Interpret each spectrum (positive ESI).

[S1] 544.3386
60.0835 1
86.0980 4
104.1082 15 C5H14NO+
125.0001 6 C2H6O4P+
166.0624 2
184.0731 71 C5H15NO4P+
258.1084 2
361.2734 1
526.3263 34 C28H49NO6P+ (H2O lost)
542.5942 4
544.3356 100 C28H51NO7P+ precursor
Result: LPC 20:4, C28H50NO7P, [M+H]+; lysophosphatidylcholine by its class-specific fragments. Elutes at 1.2 min.

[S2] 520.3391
60.0837 2
86.0982 6
104.1083 23 C5H14NO+
125.0003 9 C2H6O4P+
163.0156 1
166.0627 3 C5H13NO3P+
184.0733 79 C5H15NO4P+
258.1097 5 C8H21NO6P+
337.2733 8 C21H37O3+ (C5H14NO4P lost)
443.2539 4 C23H40O6P+ (C3H11NO lost)
502.3271 62 C26H49NO6P+ (H2O lost)
518.6741 8
520.3366 100 C26H51NO7P+ precursor
Result: [M+H]+ of LPC 18:2, C26H50NO7P (rule-based lipid annotation). Elutes at 1.3 min.

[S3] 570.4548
89.0599 5 C4H9O2+
133.0853 8 C6H13O3+
177.1117 5 C8H17O4+
221.1372 1
265.1646 1
283.1727 1
309.1893 1
327.1997 2 C14H31O8+
371.2251 35 C16H35O9+ (C13H29N lost)
511.2746 3
512.3649 1
553.4275 8 C29H61O9+ (NH3 lost)
568.6269 1
570.4539 100 C29H64NO9+ precursor
Result: Likely formula C29H60O9 ([M+NH4]+, ion C29H64NO9+). Class: Organooxygen compounds. Elutes at 2.1 min.
Structure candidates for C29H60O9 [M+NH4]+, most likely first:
  23% CCCCCCCCCCCC(C)OCCOCCOCCOCCOCCOCCOCCOCCO
  6% CCCCCCCCCCCCCOCCOCCOCCOCCOCCOCCOCCOCCO
  3% CCCCCCC(CCCCCC)OCCOCCOCCOCCOCCOCCOCCOCCO (in silico)
  68% something else

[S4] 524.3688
60.0831 1
86.0975 5 C5H12N+
104.1074 1 C5H14NO+
124.9994 8 C2H6O4P+
166.0612 1
184.0721 100 C5H15NO4P+
258.1089 1 C8H21NO6P+
341.3023 3 C21H41O3+ (C5H14NO4P lost)
506.3580 18 C26H53NO6P+ (H2O lost)
522.6871 3
524.3666 60 C26H55NO7P+ precursor
Result: Lipid LPC 18:0 (C26H54NO7P, [M+H]+), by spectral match. Belongs to lysophosphatidylcholine. Elutes at 2.2 min.

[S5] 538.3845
86.0971 1
104.1076 7 C5H14NO+
124.9995 1 C2H6O4P+
184.0730 27 C5H15NO4P+
258.1090 1
355.3195 2 C22H43O3+ (C5H14NO4P lost)
461.3001 1
520.3729 13 C27H55NO6P+ (H2O lost)
536.6599 1
538.3837 100 C27H57NO7P+ precursor
Result: lysophosphatidylcholine; LPC 19:0; C27H56NO7P; [M+H]+. The spectrum gives chain length, not branching or attachment site. Elutes at 2.9 min.

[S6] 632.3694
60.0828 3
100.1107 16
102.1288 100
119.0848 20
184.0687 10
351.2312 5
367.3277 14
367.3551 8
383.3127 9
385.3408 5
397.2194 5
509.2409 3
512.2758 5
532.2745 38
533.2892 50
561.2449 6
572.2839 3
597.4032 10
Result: Unassigned. Elutes at 2.9 min.

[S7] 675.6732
97.1030 1
114.0917 1
149.1299 1
184.0692 3
235.0969 2
303.3046 9 C22H39+
307.1322 1
321.3167 9 C22H41O+
338.3407 100 C22H44NO+
370.3494 2
370.3720 1
383.3282 1
613.4481 3
615.4089 2
616.1987 2
657.4995 2
658.4987 2
675.6747 52 C44H87N2O2+ precursor
Result: Ion formula C44H87N2O2+; adduct and structure open. Elutes at 4.7 min.

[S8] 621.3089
159.0800 1
193.0410 1
205.0405 1
213.1634 1
215.1423 3 C15H19O+
223.0519 8 C11H12O3P+
241.0619 1
241.1946 1
243.1736 1
271.2052 6 C19H27O+
279.1146 9
297.1247 1
321.0275 1
335.1770 9
377.0908 1
397.0596 3 C17H19O7P2+
433.1522 4 C19H31O7P2+ (C14H20 lost)
453.1219 14 C21H27O7P2+ (C12H24 lost)
509.1842 43 C25H35O7P2+ (C8H16 lost)
565.2463 29 C29H43O7P2+ (C4H8 lost)
619.3204 1
621.3077 100 C33H51O7P2+ precursor
Result: Likely formula C33H50O7P2 ([M+H]+, ion C33H51O7P2+). Class: Benzene and substituted derivatives. Elutes at 4.9 min.
Structure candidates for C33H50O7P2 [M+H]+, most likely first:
  30% CC(C)(C)c1ccc(OP2OCC3(CO2)COP(=O)(Oc2ccc(C(C)(C)C)cc2C(C)(C)C)OC3)c(C(C)(C)C)c1
  4% CC(C)(C)c1ccc(OP2(=O)OCC3(CO2)COP(=O)(c2ccc(C(C)(C)C)cc2C(C)(C)C)OC3)c(C(C)(C)C)c1 (in silico)
  66% something else

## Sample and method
Species: Rattus norvegicus
Genotype: low capacity runner
Time: 52 weeks of diet
Material: plasma
Feeding state: Fast
Treatment: caloric restriction 40%
Method: reversed phase LC-QTOF
Data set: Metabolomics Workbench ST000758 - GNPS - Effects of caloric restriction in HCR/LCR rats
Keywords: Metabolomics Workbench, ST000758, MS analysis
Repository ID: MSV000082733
